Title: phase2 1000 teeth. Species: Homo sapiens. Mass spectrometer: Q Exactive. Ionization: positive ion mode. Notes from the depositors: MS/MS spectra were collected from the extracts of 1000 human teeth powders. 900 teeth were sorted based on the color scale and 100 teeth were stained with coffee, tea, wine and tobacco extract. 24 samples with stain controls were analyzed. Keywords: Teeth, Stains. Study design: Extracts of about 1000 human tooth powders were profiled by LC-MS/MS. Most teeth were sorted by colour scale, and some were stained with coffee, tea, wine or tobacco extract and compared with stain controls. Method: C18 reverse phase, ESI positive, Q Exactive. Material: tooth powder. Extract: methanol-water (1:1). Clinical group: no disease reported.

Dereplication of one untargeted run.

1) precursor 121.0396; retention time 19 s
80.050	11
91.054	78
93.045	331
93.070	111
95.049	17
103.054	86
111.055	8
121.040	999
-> Composition C6H5N2O+; not identified further. (p = 0.99).
Possible structures for C6H6N2O2 [M+H-H2O]+ (probability): Urocanic acid, O=C(O)C=Cc1cnc[nH]1, p=0.30; not listed, p=0.70
Peak formulas, by exact mass: 93.045: C5H5N2+ (loss of CO); 121.040: precursor

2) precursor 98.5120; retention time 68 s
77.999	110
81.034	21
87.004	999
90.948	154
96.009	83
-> Unknown.

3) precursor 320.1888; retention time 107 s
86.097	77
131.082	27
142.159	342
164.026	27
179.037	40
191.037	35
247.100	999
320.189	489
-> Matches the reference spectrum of Chloroquine. Formula C18H26ClN3, ion [M+H]+, structure C(CCN(CC)CC)C(C)Nc1ccnc2cc(Cl)ccc12.
Peak formulas, by exact mass: 86.097: C5H12N+; 142.159: C9H20N+; 164.026: C9H7ClN+; 179.037: C9H8ClN2+; 191.037: C10H8ClN2+; 247.100: C14H16ClN2+ (loss of C4H11N); 320.189: precursor

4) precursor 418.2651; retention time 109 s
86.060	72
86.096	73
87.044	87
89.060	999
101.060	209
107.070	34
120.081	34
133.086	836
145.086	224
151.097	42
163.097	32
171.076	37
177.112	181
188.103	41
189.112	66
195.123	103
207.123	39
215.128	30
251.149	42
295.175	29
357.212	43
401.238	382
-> C17H40NO10+; most likely C17H36O10 as [M+NH4]+. No structure assigned. Likely class: Glycerolipids. (p = 0.99).
Possible structures for C17H36O10 [M+NH4]+ (probability): OCCOCCOCCOCCOCCOCC(O)COCCOCCO (in silico), p=0.08; OCCOCCOCCOCCOCC(O)COCCOCCOCCO (in silico), p=0.07; not listed, p=0.85
Peak formulas, by exact mass: 87.044: C4H7O2+; 89.060: C4H9O2+; 101.060: C5H9O2+; 133.086: C6H13O3+; 145.086: C7H13O3+; 151.097: C6H15O4+; 177.112: C8H17O4+; 189.112: C9H17O4+; 195.123: C8H19O5+; 357.212: C15H33O9+ (loss of C2H7NO); 401.238: C17H37O10+ (loss of NH3)

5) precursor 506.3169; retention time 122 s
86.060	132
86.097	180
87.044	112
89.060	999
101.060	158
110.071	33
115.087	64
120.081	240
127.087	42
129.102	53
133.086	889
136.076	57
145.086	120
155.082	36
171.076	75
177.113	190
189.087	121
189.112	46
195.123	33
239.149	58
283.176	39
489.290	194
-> Composition C21H48NO12+; not identified further. (p = 1.00).
Peak formulas, by exact mass: 87.044: C4H7O2+; 89.060: C4H9O2+; 101.060: C5H9O2+; 133.086: C6H13O3+; 145.086: C7H13O3+; 177.113: C8H17O4+; 189.112: C9H17O4+; 239.149: C10H23O6+; 489.290: C21H45O12+ (loss of NH3)

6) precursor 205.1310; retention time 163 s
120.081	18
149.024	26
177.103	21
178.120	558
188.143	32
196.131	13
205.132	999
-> Composition C10H18N2NaO+; not identified further. (p = 0.94).
Peak formulas, by exact mass: 178.120: C9H17NNaO+ (loss of HCN); 205.132: precursor

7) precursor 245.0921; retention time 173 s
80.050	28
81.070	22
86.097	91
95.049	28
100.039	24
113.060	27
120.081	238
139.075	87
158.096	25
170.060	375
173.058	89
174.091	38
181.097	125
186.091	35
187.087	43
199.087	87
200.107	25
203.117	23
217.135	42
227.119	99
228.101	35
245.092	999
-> Ion formula probably C13H13N2O3+. (p = 0.81).
Peak formulas, by exact mass: 80.050: C5H6N+; 81.070: C6H9+; 95.049: C6H7O+; 100.039: C4H6NO2+; 113.060: C6H9O2+; 120.081: C8H10N+; 158.096: C11H12N+ (loss of C2HNO3); 170.060: C11H8NO+ (loss of C2H5NO2); 174.091: C11H12NO+ (loss of C2HNO2); 186.091: C12H12NO+ (loss of CHNO2); 187.087: C11H11N2O+ (loss of C2H2O2); 199.087: C12H11N2O+ (loss of CH2O2); 245.092: precursor

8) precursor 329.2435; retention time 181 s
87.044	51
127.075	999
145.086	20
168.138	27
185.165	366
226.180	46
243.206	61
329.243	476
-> Ion formula probably C17H33N2O4+. (p = 0.85).
Peak formulas, by exact mass: 87.044: C4H7O2+; 127.075: C7H11O2+; 185.165: C10H21N2O+; 226.180: C13H24NO2+; 243.206: C13H27N2O2+ (loss of C4H6O2); 329.243: precursor

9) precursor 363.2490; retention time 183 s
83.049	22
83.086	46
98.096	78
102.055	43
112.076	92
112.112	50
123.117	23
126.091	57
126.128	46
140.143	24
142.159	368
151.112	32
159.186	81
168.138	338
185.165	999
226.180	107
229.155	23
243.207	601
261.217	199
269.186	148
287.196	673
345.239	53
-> C17H35N2O6+; most likely C17H34N2O6 as [M+H]+. No structure assigned. (p = 0.98).
Possible structures for C17H34N2O6 [M+H]+ (probability): O=C(NCCCCCCCCCNC(=O)OCCCO)OCCCO (in silico), p=0.15; not listed, p=0.85
Peak formulas, by exact mass: 83.086: C6H11+; 98.096: C6H12N+; 102.055: C4H8NO2+; 112.076: C6H10NO+; 112.112: C7H14N+; 126.091: C7H12NO+; 126.128: C8H16N+; 142.159: C9H20N+; 159.186: C9H23N2+; 168.138: C10H18NO+; 185.165: C10H21N2O+; 226.180: C13H24NO2+; 243.207: C13H27N2O2+; 261.217: C13H29N2O3+; 269.186: C14H25N2O3+ (loss of C3H10O3); 287.196: C14H27N2O4+ (loss of C3H8O2); 345.239: C17H33N2O5+ (loss of H2O)

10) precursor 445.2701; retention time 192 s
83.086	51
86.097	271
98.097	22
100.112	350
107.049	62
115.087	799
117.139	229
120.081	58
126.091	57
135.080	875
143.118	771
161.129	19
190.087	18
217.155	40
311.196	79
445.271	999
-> C25H37N2O5+; most likely C25H36N2O5 as [M+H]+. No structure assigned. Likely class: Benzene and substituted derivatives. (p = 0.98).
Possible structures for C25H36N2O5 [M+H]+ (probability): CC(C)(c1ccc(O)cc1)c1ccc(OCC(O)COC(=O)NCCCCCCN)cc1 (in silico), p=0.21; not listed, p=0.79
Peak formulas, by exact mass: 83.086: C6H11+; 86.097: C5H12N+; 100.112: C6H14N+; 107.049: C7H7O+; 115.087: C5H11N2O+; 117.139: C6H17N2+; 120.081: C8H10N+; 126.091: C7H12NO+; 135.080: C9H11O+; 143.118: C7H15N2O+; 217.155: C10H21N2O3+; 311.196: C16H27N2O4+; 445.271: precursor

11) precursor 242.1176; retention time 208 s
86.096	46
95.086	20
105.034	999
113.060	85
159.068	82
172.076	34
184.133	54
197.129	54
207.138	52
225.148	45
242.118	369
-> Composition C15H16NO2+; not identified further. (p = 0.99).
Peak formulas, by exact mass: 105.034: C7H5O+; 113.060: C6H9O2+; 242.118: precursor

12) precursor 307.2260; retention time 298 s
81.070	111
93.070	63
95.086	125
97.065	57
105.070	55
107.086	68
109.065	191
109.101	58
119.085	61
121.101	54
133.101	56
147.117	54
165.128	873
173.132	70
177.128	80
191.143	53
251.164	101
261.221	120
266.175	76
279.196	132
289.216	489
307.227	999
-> Composition C19H31O3+; not identified further. (p = 1.00).
Peak formulas, by exact mass: 81.070: C6H9+; 93.070: C7H9+; 95.086: C7H11+; 97.065: C6H9O+; 105.070: C8H9+; 107.086: C8H11+; 109.065: C7H9O+; 109.101: C8H13+; 119.085: C9H11+; 121.101: C9H13+; 133.101: C10H13+; 147.117: C11H15+; 165.128: C11H17O+; 173.132: C13H17+; 177.128: C12H17O+; 191.143: C13H19O+; 251.164: C15H23O3+ (loss of C4H8); 261.221: C18H29O+ (loss of CH2O2); 279.196: C17H27O3+ (loss of C2H4); 289.216: C19H29O2+ (loss of H2O); 307.227: precursor

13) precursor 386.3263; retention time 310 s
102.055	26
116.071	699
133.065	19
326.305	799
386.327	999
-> Composition C22H44NO4+; not identified further. (p = 1.00).
Peak formulas, by exact mass: 116.071: C5H10NO2+; 326.305: C20H40NO2+ (loss of C2H4O2); 386.327: precursor

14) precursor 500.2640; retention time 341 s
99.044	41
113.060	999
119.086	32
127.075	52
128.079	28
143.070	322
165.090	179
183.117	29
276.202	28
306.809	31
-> C28H38NO7+; most likely C28H34O7 as [M+NH4]+. No structure assigned. (p = 0.96).
Possible structures for C28H34O7 [M+NH4]+ (probability): C=C(C)C(=O)OCCOc1ccc(C(C)(C)c2ccc(OCC(O)COC(=O)C(=C)C)cc2)cc1, p=0.14; C=C(C)C(=O)OCCOc1ccc(C(C)(C)c2ccc(OCCOC(=O)C(=C)COC)cc2)cc1 (in silico), p=0.06; not listed, p=0.80
Peak formulas, by exact mass: 99.044: C5H7O2+; 113.060: C6H9O2+; 127.075: C7H11O2+; 143.070: C7H11O3+; 165.090: C10H13O2+

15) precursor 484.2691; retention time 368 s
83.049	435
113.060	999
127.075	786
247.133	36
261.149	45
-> C28H38NO6+; most likely C28H34O6 as [M+NH4]+. No structure assigned. Likely class: Benzene and substituted derivatives. (p = 0.99).
Possible structures for C28H34O6 [M+NH4]+ (probability): C=C(C)C(=O)OCCOc1ccc(C(C)(C)c2ccc(OCCOC(=O)C(C)=CC)cc2)cc1 (in silico), p=0.19; not listed, p=0.81
Peak formulas, by exact mass: 83.049: C5H7O+; 113.060: C6H9O2+; 127.075: C7H11O2+; 261.149: C16H21O3+

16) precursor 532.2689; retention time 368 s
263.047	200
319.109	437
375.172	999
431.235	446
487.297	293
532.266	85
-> Not annotated.

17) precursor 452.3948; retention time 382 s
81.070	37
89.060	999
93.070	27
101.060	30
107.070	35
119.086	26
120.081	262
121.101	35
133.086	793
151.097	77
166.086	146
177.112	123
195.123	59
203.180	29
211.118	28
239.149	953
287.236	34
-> Composition C24H54NO6+; not identified further. Likely class: Organooxygen compounds. (p = 0.99).
Peak formulas, by exact mass: 151.097: C6H15O4+; 195.123: C8H19O5+; 239.149: C10H23O6+

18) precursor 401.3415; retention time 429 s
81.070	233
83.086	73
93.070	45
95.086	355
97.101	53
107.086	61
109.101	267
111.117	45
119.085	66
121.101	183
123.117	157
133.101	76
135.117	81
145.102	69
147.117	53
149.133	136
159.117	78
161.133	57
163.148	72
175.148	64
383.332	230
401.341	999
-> Composition C27H45O2+; not identified further. (p = 1.00).
Peak formulas, by exact mass: 81.070: C6H9+; 83.086: C6H11+; 93.070: C7H9+; 95.086: C7H11+; 97.101: C7H13+; 107.086: C8H11+; 109.101: C8H13+; 111.117: C8H15+; 119.085: C9H11+; 121.101: C9H13+; 123.117: C9H15+; 133.101: C10H13+; 135.117: C10H15+; 145.102: C11H13+; 147.117: C11H15+; 149.133: C11H17+; 159.117: C12H15+; 161.133: C12H17+; 163.148: C12H19+; 175.148: C13H19+; 383.332: C27H43O+ (loss of H2O); 401.341: precursor

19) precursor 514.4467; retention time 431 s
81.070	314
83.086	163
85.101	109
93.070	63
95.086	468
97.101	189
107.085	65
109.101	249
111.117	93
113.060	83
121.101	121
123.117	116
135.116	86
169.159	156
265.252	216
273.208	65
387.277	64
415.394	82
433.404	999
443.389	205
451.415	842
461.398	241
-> Composition C30H60NO5+; not identified further. (p = 1.00).
Peak formulas, by exact mass: 81.070: C6H9+; 83.086: C6H11+; 85.101: C6H13+; 93.070: C7H9+; 95.086: C7H11+; 97.101: C7H13+; 107.085: C8H11+; 109.101: C8H13+; 111.117: C8H15+; 113.060: C6H9O2+; 121.101: C9H13+; 123.117: C9H15+; 135.116: C10H15+; 169.159: C11H21O+; 265.252: C18H33O+; 415.394: C29H51O+ (loss of CH9NO4); 433.404: C29H53O2+ (loss of CH7NO3); 443.389: C30H51O2+ (loss of H9NO3); 451.415: C29H55O3+ (loss of CH5NO2); 461.398: C30H53O3+ (loss of 2 H2O + NH3)

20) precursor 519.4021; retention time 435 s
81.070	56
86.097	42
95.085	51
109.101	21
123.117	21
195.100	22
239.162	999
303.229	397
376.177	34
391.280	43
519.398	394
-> C30H56NaO5+; most likely C30H56O5 as [M+Na]+. No structure assigned. Another ion of the same compound would help confirm this. (p = 0.92).
Peak formulas, by exact mass: 81.070: C6H9+; 95.085: C7H11+; 239.162: C12H24NaO3+; 303.229: C18H32NaO2+; 391.280: C22H40NaO4+; 519.398: precursor

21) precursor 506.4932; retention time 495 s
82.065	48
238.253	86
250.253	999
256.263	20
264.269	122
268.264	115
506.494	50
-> C33H64NO2+; most likely C33H65NO3 as [M+H-H2O]+. No structure assigned. (p = 0.99).
Peak formulas, by exact mass: 82.065: C5H8N+; 238.253: C16H32N+; 250.253: C17H32N+; 264.269: C18H34N+; 268.264: C17H34NO+; 506.494: precursor
